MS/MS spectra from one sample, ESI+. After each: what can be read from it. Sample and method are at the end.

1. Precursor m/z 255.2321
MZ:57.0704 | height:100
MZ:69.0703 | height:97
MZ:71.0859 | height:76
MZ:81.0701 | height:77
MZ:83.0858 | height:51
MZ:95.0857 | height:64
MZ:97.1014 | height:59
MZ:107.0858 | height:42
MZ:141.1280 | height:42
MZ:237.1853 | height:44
Composition C16H31O2+; not identified further. (p = 1.00). Retention 5.1 min.
Peak assignments: 57.0704 C4H9+; 69.0703 C5H9+; 71.0859 C5H11+; 81.0701 C6H9+; 83.0858 C6H11+; 95.0857 C7H11+; 97.1014 C7H13+; 107.0858 C8H11+; 141.1280 C9H17O+

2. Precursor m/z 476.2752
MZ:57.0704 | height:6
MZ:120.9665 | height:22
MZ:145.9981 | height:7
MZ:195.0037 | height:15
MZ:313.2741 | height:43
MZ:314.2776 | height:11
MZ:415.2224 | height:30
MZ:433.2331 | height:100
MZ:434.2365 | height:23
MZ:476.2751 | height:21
LPE 16:0, C21H44NO7P, [M+Na]+ (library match). Retention 5.1 min.
Peak assignments: 57.0704 C4H9+; 145.9981 C2H6NNaO3P+; 195.0037 C3H9NaO6P+; 313.2741 C19H37O3+; 415.2224 C19H37NaO6P+ (C2H7NO lost); 433.2331 C19H39NaO7P+ (C2H5N lost); 476.2751 precursor

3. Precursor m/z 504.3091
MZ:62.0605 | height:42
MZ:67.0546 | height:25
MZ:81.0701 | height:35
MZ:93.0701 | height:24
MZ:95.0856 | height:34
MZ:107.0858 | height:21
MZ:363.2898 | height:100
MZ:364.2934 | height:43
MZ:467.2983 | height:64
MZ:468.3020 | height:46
Lipid: LPE 20:3 (C25H46NO7P, [M+H]+). Retention 5.1 min.
Peak assignments: 62.0605 C2H8NO+; 67.0546 C5H7+; 81.0701 C6H9+; 93.0701 C7H9+; 95.0856 C7H11+; 107.0858 C8H11+; 363.2898 C23H39O3+

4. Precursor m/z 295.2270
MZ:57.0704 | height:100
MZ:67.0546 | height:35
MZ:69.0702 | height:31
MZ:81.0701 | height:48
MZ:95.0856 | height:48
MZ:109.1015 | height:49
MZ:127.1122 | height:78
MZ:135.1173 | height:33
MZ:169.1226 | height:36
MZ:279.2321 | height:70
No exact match. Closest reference: FA 18:2;O ([M+H-H2O]+ 279.2319), shifted by +15.9949 (+O). (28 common, 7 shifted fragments) That gives C18H31O3+. Likely change: an extra oxygen (hydroxylated or oxidized form). The formula is firmer than the structure. Retention 5.1 min.
Peak assignments: 57.0704 C4H9+; 67.0546 C5H7+; 69.0702 C5H9+; 81.0701 C6H9+; 95.0856 C7H11+; 109.1015 C8H13+; 127.1122 C8H15O+; 135.1173 C10H15+; 169.1226 C10H17O2+

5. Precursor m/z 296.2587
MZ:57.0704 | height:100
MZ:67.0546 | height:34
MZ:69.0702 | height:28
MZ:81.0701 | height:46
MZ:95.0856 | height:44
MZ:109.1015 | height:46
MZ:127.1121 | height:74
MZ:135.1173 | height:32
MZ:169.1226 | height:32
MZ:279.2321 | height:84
Composition C18H34NO2+; not identified further. (p = 0.99). Retention 5.1 min.
Peak assignments: 57.0704 C4H9+; 67.0546 C5H7+; 69.0702 C5H9+; 81.0701 C6H9+; 95.0856 C7H11+; 109.1015 C8H13+; 127.1121 C8H15O+; 135.1173 C10H15+; 169.1226 C10H17O2+; 279.2321 C18H31O2+ (NH3 lost)

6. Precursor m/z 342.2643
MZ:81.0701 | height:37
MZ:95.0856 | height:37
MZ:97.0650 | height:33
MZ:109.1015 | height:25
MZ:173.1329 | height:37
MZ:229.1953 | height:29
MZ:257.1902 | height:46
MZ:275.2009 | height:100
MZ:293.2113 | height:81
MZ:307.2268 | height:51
Composition C19H36NO4+; not identified further. (p = 1.00). Retention 5.1 min.
Peak assignments: 81.0701 C6H9+; 95.0856 C7H11+; 97.0650 C6H9O+; 109.1015 C8H13+; 173.1329 C13H17+; 229.1953 C17H25+; 257.1902 C18H25O+ (CH11NO3 lost); 275.2009 C18H27O2+ (CH9NO2 lost); 293.2113 C18H29O3+ (CH7NO lost); 307.2268 C19H31O3+ (H2O + NH3 lost)

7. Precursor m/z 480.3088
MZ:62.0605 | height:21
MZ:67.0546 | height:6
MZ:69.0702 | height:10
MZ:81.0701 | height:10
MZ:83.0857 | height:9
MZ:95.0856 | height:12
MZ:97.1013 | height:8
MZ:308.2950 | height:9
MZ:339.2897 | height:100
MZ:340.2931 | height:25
Lipid: LPE 18:1 (C23H46NO7P, [M+H]+). Retention 5.2 min.
Peak assignments: 62.0605 C2H8NO+; 67.0546 C5H7+; 69.0702 C5H9+; 81.0701 C6H9+; 83.0857 C6H11+; 95.0856 C7H11+; 97.1013 C7H13+; 308.2950 C20H38NO+; 339.2897 C21H39O3+

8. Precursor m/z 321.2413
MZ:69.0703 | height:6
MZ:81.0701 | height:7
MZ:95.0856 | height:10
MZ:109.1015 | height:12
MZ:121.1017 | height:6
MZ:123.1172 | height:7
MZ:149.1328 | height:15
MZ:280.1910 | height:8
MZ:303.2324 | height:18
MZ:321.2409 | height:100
Not annotated. Retention 5.2 min.

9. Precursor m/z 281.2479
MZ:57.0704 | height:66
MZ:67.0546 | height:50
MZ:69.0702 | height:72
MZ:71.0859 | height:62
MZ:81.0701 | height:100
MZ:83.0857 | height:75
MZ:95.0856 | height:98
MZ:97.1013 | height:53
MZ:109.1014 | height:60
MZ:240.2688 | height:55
Composition C18H33O2+; not identified further. Likely class: Fatty Acyls. (p = 1.00). Retention 5.2 min.
Peak assignments: 57.0704 C4H9+; 67.0546 C5H7+; 69.0702 C5H9+; 71.0859 C5H11+; 81.0701 C6H9+; 83.0857 C6H11+; 95.0856 C7H11+; 97.1013 C7H13+; 109.1014 C8H13+

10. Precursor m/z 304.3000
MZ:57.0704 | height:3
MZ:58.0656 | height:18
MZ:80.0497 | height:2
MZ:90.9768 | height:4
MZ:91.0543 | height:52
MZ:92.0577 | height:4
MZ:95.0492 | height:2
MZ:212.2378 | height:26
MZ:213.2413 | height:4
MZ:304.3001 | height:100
Benzododecinium, CCCCCCCCCCCC[N+](C)(C)Cc1ccccc1 or a close isomer (C21H38N, [M]+). (p = 0.94). Retention 5.2 min.
Candidates for C21H38N [M]+, with the chance of each: Benzododecinium, CCCCCCCCCCCC[N+](C)(C)Cc1ccccc1: 0.94; none of these: 0.06
Peak assignments: 57.0704 C4H9+; 58.0656 C3H8N+; 80.0497 C5H6N+; 91.0543 C7H7+; 212.2378 C14H30N+ (C7H8 lost); 304.3001 precursor

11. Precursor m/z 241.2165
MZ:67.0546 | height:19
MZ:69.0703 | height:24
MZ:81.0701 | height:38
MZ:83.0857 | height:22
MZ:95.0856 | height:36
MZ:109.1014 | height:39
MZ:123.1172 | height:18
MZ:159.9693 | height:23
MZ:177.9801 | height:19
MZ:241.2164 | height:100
Composition C15H29O2+; not identified further. (p = 0.99). Retention 5.2 min.
Peak assignments: 67.0546 C5H7+; 69.0703 C5H9+; 81.0701 C6H9+; 83.0857 C6H11+; 95.0856 C7H11+; 109.1014 C8H13+; 123.1172 C9H15+; 241.2164 precursor

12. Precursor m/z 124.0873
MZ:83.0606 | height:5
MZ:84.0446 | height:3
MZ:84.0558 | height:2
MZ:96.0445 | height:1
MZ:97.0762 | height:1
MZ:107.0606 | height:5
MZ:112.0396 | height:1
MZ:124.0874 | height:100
Composition C6H10N3+; not identified further. Likely class: Diazines. (p = 1.00). Retention 5.2 min.
Peak assignments: 83.0606 C4H7N2+ (C2H3N lost); 84.0558 C3H6N3+ (C3H4 lost); 97.0762 C5H9N2+ (HCN lost); 107.0606 C6H7N2+ (NH3 lost); 124.0874 precursor

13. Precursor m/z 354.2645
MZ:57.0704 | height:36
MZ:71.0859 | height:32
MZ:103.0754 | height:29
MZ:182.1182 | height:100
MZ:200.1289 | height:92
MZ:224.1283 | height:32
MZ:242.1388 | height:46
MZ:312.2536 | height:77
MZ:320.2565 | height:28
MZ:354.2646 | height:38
Composition C20H36NO4+; not identified further. (p = 1.00). Retention 5.2 min.
Peak assignments: 57.0704 C4H9+; 71.0859 C5H11+; 103.0754 C5H11O2+; 182.1182 C10H16NO2+; 200.1289 C10H18NO3+; 224.1283 C12H18NO3+; 242.1388 C12H20NO4+; 312.2536 C18H34NO3+ (C2H2O lost); 354.2646 precursor

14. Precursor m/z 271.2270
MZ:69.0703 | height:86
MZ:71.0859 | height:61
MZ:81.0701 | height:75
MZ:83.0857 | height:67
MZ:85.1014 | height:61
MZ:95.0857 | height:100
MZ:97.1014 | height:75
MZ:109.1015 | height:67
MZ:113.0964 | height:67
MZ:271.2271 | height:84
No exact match. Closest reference: FA 18:2;O ([M+H]+ 297.2424), shifted by -26.0157 (-C2H2). 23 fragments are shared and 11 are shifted. That gives C16H30O3 ([M+H]+). Reads as C2H2 fewer. Treat the relationship as a lead only. Retention 5.2 min.
Peak assignments: 69.0703 C5H9+; 71.0859 C5H11+; 81.0701 C6H9+; 83.0857 C6H11+; 85.1014 C6H13+; 95.0857 C7H11+; 97.1014 C7H13+; 109.1015 C8H13+; 113.0964 C7H13O+; 271.2271 precursor

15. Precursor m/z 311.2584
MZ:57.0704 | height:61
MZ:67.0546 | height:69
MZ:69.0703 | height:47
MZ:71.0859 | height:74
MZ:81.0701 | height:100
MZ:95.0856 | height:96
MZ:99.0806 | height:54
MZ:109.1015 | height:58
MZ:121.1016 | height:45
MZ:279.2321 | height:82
Composition C19H35O3+; not identified further. Likely class: Fatty Acyls. (p = 1.00). Retention 5.2 min.
Peak assignments: 57.0704 C4H9+; 67.0546 C5H7+; 69.0703 C5H9+; 71.0859 C5H11+; 81.0701 C6H9+; 95.0856 C7H11+; 99.0806 C6H11O+; 109.1015 C8H13+; 121.1016 C9H13+; 279.2321 C18H31O2+ (CH4O lost)

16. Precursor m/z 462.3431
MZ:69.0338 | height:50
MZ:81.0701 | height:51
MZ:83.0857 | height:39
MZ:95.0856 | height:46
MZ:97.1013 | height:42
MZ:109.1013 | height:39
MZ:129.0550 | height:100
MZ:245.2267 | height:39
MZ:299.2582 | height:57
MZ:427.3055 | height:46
C24H48NO7+; most likely C24H44O7 as [M+NH4]+. No structure assigned. (p = 1.00). Retention 5.2 min.
Candidates for C24H44O7 [M+NH4]+, with the chance of each: 9-(5-carboxypentanoyloxy)-10-hydroxyoctadecanoic acid, CCCCCCCCC(O)C(CCCCCCCC(=O)O)OC(=O)CCCCC(=O)O: 0.06; CCCCCCCCC1OC1CCCCCCCC(=O)OCC(O)C1OCC(O)C1O (in silico): 0.04; CCCCCCCCC1OC1CCCCCCCC(=O)OC(CO)C1OCC(O)C1O (in silico): 0.03; none of these: 0.87
Peak assignments: 69.0338 C4H5O+; 81.0701 C6H9+; 83.0857 C6H11+; 95.0856 C7H11+; 97.1013 C7H13+; 109.1013 C8H13+; 129.0550 C6H9O3+; 245.2267 C18H29+; 299.2582 C18H35O3+; 427.3055 C24H43O6+ (H2O + NH3 lost)

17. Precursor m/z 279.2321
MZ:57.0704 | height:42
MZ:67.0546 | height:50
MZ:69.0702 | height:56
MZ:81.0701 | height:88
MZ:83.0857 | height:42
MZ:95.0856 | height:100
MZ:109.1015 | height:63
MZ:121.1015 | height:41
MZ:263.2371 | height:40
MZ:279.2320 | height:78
Composition C18H31O2+; not identified further. (p = 1.00) May be an in-source fragment of scan 15. Retention 5.3 min.
Peak assignments: 57.0704 C4H9+; 67.0546 C5H7+; 69.0702 C5H9+; 81.0701 C6H9+; 83.0857 C6H11+; 95.0856 C7H11+; 109.1015 C8H13+; 121.1015 C9H13+; 279.2320 precursor

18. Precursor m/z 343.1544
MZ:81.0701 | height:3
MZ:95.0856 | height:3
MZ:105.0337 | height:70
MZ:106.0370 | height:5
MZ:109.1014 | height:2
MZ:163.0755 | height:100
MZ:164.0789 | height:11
Composition C20H23O5+; not identified further. (p = 1.00). Retention 5.3 min.
Peak assignments: 105.0337 C7H5O+; 163.0755 C10H11O2+

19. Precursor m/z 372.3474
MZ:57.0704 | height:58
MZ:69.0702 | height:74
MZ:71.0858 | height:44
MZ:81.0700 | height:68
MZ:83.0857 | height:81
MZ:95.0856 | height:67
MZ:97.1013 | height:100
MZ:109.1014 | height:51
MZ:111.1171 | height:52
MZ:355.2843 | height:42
Composition C22H46NO3+; not identified further. (p = 0.99). Retention 5.3 min.
Peak assignments: 57.0704 C4H9+; 69.0702 C5H9+; 71.0858 C5H11+; 81.0700 C6H9+; 83.0857 C6H11+; 95.0856 C7H11+; 97.1013 C7H13+; 109.1014 C8H13+; 111.1171 C8H15+

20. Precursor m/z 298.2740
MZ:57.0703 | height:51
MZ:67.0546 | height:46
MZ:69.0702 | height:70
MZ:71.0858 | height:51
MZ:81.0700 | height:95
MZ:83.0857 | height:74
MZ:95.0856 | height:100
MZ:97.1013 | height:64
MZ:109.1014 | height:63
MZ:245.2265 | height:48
Composition C18H36NO2+; not identified further. (p = 1.00). Retention 5.3 min.
Peak assignments: 57.0703 C4H9+; 67.0546 C5H7+; 69.0702 C5H9+; 71.0858 C5H11+; 81.0700 C6H9+; 83.0857 C6H11+; 95.0856 C7H11+; 97.1013 C7H13+; 109.1014 C8H13+; 245.2265 C18H29+ (2 H2O + NH3 lost)

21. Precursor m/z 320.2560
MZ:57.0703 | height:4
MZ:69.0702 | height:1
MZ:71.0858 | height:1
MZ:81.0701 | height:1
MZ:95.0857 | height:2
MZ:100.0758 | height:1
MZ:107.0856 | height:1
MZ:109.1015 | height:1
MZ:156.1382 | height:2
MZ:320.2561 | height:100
Composition C18H35NNaO2+; not identified further. Another ion of the same compound would help confirm this. (p = 0.91). Retention 5.3 min.
Peak assignments: 57.0703 C4H9+; 69.0702 C5H9+; 71.0858 C5H11+; 81.0701 C6H9+; 95.0857 C7H11+; 100.0758 C5H10NO+; 107.0856 C8H11+; 109.1015 C8H13+; 156.1382 C9H18NO+; 320.2561 precursor

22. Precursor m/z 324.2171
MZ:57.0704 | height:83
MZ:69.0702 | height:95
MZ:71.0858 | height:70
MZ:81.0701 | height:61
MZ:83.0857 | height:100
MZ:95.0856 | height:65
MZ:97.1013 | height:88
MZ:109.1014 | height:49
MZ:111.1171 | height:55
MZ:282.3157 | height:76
Composition C18H30NO4+; not identified further. (p = 0.98). Retention 5.3 min.
Peak assignments: 57.0704 C4H9+; 69.0702 C5H9+; 71.0858 C5H11+; 81.0701 C6H9+; 83.0857 C6H11+; 95.0856 C7H11+; 97.1013 C7H13+; 109.1014 C8H13+; 111.1171 C8H15+

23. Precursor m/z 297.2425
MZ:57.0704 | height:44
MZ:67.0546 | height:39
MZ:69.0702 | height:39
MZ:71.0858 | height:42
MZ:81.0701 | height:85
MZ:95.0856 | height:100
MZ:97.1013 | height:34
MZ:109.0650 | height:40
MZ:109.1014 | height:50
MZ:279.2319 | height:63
Composition C18H33O3+; not identified further. (p = 1.00). Retention 5.3 min.
Peak assignments: 57.0704 C4H9+; 67.0546 C5H7+; 69.0702 C5H9+; 71.0858 C5H11+; 81.0701 C6H9+; 95.0856 C7H11+; 97.1013 C7H13+; 109.0650 C7H9O+; 109.1014 C8H13+; 279.2319 C18H31O2+ (H2O lost)

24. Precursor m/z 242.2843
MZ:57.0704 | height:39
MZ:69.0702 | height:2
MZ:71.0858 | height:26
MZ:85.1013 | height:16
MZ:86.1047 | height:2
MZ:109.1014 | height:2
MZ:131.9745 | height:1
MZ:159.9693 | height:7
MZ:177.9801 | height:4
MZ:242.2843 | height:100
Composition C16H36N+; not identified further. (p = 1.00). Retention 5.4 min.
Peak assignments: 57.0704 C4H9+; 69.0702 C5H9+; 71.0858 C5H11+; 85.1013 C6H13+; 242.2843 precursor

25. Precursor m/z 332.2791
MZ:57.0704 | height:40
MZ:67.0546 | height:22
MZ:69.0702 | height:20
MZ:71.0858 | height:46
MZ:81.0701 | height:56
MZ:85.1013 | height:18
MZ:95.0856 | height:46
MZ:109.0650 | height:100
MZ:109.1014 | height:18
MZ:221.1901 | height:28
C18H38NO4+; most likely C18H34O4 as [M+NH4]+. No structure assigned. (p = 0.92). Retention 5.4 min.
Peak assignments: 57.0704 C4H9+; 67.0546 C5H7+; 69.0702 C5H9+; 71.0858 C5H11+; 81.0701 C6H9+; 85.1013 C6H13+; 95.0856 C7H11+; 109.0650 C7H9O+; 109.1014 C8H13+; 221.1901 C15H25O+

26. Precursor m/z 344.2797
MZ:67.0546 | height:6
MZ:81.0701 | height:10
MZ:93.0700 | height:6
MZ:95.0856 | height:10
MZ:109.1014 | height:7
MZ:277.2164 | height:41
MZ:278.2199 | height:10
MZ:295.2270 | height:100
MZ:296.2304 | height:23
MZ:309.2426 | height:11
C19H38NO4+; most likely C19H34O4 as [M+NH4]+. No structure assigned. Likely class: Fatty Acyls. (p = 0.95). Retention 5.4 min.
Peak assignments: 67.0546 C5H7+; 81.0701 C6H9+; 93.0700 C7H9+; 95.0856 C7H11+; 109.1014 C8H13+; 277.2164 C18H29O2+ (CH9NO2 lost); 295.2270 C18H31O3+ (CH7NO lost); 309.2426 C19H33O3+ (H2O + NH3 lost)

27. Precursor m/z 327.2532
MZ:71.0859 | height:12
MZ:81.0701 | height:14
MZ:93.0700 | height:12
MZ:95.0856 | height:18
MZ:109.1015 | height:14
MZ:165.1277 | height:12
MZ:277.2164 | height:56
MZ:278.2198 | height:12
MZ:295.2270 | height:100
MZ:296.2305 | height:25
C19H35O4+; most likely C19H34O4 as [M+H]+. No structure assigned. (p = 0.96). Retention 5.4 min.
Candidates for C19H34O4 [M+H]+, with the chance of each: methyl 9,12-dioxooctadecanoate, CCCCCCC(=O)CCC(=O)CCCCCCCC(=O)OC: 0.22; methyl 8,11-dioxooctadecanoate, CCCCCCCC(=O)CCC(=O)CCCCCCC(=O)OC: 0.03; none of these: 0.75
Peak assignments: 71.0859 C5H11+; 81.0701 C6H9+; 93.0700 C7H9+; 95.0856 C7H11+; 109.1015 C8H13+; 165.1277 C11H17O+; 277.2164 C18H29O2+ (CH6O2 lost); 295.2270 C18H31O3+ (CH4O lost)

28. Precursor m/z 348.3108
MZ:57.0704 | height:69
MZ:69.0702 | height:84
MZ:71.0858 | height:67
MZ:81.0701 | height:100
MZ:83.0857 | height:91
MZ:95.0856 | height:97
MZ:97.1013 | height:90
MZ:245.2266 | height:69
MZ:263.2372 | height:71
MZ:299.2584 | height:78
C19H42NO4+; most likely C19H38O4 as [M+NH4]+. No structure assigned. (p = 0.99). Retention 5.4 min.
Candidates for C19H38O4 [M+NH4]+, with the chance of each: 9-hydroxy-10-methoxyoctadecanoic acid, CCCCCCCCC(OC)C(O)CCCCCCCC(=O)O: 0.23; methyl 9,18-dihydroxyoctadecanoate, COC(=O)CCCCCCCC(O)CCCCCCCCCO: 0.08; 10-hydroxy-9-methoxyoctadecanoic acid, CCCCCCCCC(O)C(CCCCCCCC(=O)O)OC: 0.07; methyl 10,18-dihydroxyoctadecanoate, COC(=O)CCCCCCCCC(O)CCCCCCCCO: 0.04; none of these: 0.58
Peak assignments: 57.0704 C4H9+; 69.0702 C5H9+; 71.0858 C5H11+; 81.0701 C6H9+; 83.0857 C6H11+; 95.0856 C7H11+; 97.1013 C7H13+; 245.2266 C18H29+; 263.2372 C18H31O+ (CH11NO3 lost); 299.2584 C18H35O3+ (CH7NO lost)

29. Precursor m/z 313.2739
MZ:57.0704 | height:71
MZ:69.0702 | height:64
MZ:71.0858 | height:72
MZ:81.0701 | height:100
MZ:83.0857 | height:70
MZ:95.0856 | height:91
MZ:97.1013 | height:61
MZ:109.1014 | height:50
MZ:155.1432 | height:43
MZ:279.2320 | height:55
Composition C19H37O3+; not identified further. (p = 1.00). Retention 5.4 min.
Peak assignments: 57.0704 C4H9+; 69.0702 C5H9+; 71.0858 C5H11+; 81.0701 C6H9+; 83.0857 C6H11+; 95.0856 C7H11+; 97.1013 C7H13+; 109.1014 C8H13+; 155.1432 C10H19O+; 279.2320 C18H31O2+ (CH6O lost)

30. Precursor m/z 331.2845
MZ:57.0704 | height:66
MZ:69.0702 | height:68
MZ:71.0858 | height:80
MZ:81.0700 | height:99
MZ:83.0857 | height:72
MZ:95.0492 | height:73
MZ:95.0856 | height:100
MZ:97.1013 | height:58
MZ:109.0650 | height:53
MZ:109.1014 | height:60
C19H39O4+; most likely C19H38O4 as [M+H]+. No structure assigned. (p = 1.00). Retention 5.4 min.
Peak assignments: 57.0704 C4H9+; 69.0702 C5H9+; 71.0858 C5H11+; 81.0700 C6H9+; 83.0857 C6H11+; 95.0492 C6H7O+; 95.0856 C7H11+; 97.1013 C7H13+; 109.0650 C7H9O+; 109.1014 C8H13+

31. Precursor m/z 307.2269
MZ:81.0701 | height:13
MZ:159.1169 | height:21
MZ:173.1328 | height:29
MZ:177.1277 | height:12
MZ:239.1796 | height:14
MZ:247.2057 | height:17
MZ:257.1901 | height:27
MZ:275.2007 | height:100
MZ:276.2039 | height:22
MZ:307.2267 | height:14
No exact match. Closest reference: FA 18:2;O3 ([M+H-2H2O]+ 293.2111), shifted by +14.0157 (+CH2). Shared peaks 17, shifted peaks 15. That gives C19H31O3+. Treat the relationship as a lead only. Retention 5.4 min.
Peak assignments: 81.0701 C6H9+; 159.1169 C12H15+; 173.1328 C13H17+; 177.1277 C12H17O+; 239.1796 C18H23+ (CH8O3 lost); 247.2057 C17H27O+ (C2H4O2 lost); 257.1901 C18H25O+ (CH6O2 lost); 275.2007 C18H27O2+ (CH4O lost); 307.2267 precursor

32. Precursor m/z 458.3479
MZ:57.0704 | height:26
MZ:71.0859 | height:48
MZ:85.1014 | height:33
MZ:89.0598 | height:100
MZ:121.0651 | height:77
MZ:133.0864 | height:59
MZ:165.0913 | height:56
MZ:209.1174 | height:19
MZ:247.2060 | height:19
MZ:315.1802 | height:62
Composition C25H48NO6+; not identified further. (p = 0.99). Retention 5.4 min.
Peak assignments: 57.0704 C4H9+; 71.0859 C5H11+; 85.1014 C6H13+; 121.0651 C8H9O+; 165.0913 C10H13O2+; 209.1174 C12H17O3+; 247.2060 C17H27O+; 315.1802 C16H27O6+

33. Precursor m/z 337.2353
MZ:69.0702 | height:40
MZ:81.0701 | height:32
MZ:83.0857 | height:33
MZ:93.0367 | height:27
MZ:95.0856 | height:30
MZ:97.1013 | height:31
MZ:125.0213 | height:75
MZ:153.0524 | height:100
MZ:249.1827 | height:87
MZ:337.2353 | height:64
Composition C18H34NaO4+; not identified further. Another ion of the same compound would help confirm this. (p = 0.93). Retention 5.4 min.
Peak assignments: 69.0702 C5H9+; 81.0701 C6H9+; 83.0857 C6H11+; 95.0856 C7H11+; 97.1013 C7H13+; 125.0213 C4H6NaO3+; 153.0524 C6H10NaO3+; 249.1827 C14H26NaO2+ (C4H8O2 lost); 337.2353 precursor

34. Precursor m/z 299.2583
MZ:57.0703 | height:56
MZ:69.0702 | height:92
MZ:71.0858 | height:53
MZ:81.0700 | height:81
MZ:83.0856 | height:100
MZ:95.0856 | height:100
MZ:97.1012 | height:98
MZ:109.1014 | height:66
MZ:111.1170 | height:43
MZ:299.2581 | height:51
Composition C18H35O3+; not identified further. May be an in-source fragment. (p = 1.00). Retention 5.4 min.
Peak assignments: 57.0703 C4H9+; 69.0702 C5H9+; 71.0858 C5H11+; 81.0700 C6H9+; 83.0856 C6H11+; 95.0856 C7H11+; 97.1012 C7H13+; 109.1014 C8H13+; 111.1170 C8H15+; 299.2581 precursor

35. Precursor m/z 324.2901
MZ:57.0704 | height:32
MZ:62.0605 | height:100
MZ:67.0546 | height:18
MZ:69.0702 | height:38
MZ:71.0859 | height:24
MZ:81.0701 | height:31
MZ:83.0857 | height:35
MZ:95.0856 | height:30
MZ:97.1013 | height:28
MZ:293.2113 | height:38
[M+H]+ of NAE 18:2, C20H37NO2 (rule-based lipid annotation). Retention 5.4 min.
Peak assignments: 57.0704 C4H9+; 62.0605 C2H8NO+; 67.0546 C5H7+; 69.0702 C5H9+; 71.0859 C5H11+; 81.0701 C6H9+; 83.0857 C6H11+; 95.0856 C7H11+; 97.1013 C7H13+

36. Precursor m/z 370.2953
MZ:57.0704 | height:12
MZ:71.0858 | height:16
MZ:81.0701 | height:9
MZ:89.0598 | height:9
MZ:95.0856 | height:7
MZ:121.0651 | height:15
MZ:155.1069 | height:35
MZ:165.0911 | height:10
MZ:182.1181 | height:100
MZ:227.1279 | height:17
Composition C21H40NO4+; not identified further. (p = 0.98). Retention 5.4 min.
Peak assignments: 57.0704 C4H9+; 71.0858 C5H11+; 81.0701 C6H9+; 95.0856 C7H11+; 121.0651 C8H9O+; 155.1069 C9H15O2+; 165.0911 C10H13O2+; 182.1181 C10H16NO2+; 227.1279 C12H19O4+

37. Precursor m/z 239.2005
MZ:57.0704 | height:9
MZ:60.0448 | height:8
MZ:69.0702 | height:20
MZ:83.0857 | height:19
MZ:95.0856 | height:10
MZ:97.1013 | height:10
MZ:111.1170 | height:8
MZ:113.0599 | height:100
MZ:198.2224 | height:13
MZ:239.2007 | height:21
Composition C15H27O2+; not identified further. (p = 1.00). Retention 5.5 min.
Peak assignments: 57.0704 C4H9+; 69.0702 C5H9+; 83.0857 C6H11+; 95.0856 C7H11+; 97.1013 C7H13+; 111.1170 C8H15+; 113.0599 C6H9O2+; 239.2007 precursor

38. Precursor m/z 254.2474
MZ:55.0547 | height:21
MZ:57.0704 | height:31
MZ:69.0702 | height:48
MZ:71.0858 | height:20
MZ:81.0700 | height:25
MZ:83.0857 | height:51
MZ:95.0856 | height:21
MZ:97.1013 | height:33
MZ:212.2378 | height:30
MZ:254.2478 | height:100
Composition C16H32NO+; not identified further. (p = 1.00). Retention 5.5 min.
Peak assignments: 55.0547 C4H7+; 57.0704 C4H9+; 69.0702 C5H9+; 71.0858 C5H11+; 81.0700 C6H9+; 83.0857 C6H11+; 95.0856 C7H11+; 97.1013 C7H13+; 212.2378 C14H30N+ (C2H2O lost); 254.2478 precursor

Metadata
Organism or sample type: Mus musculus
Instrument: Q Exactive
This injection: time: 10 weeks; material: blood plasma
Dataset: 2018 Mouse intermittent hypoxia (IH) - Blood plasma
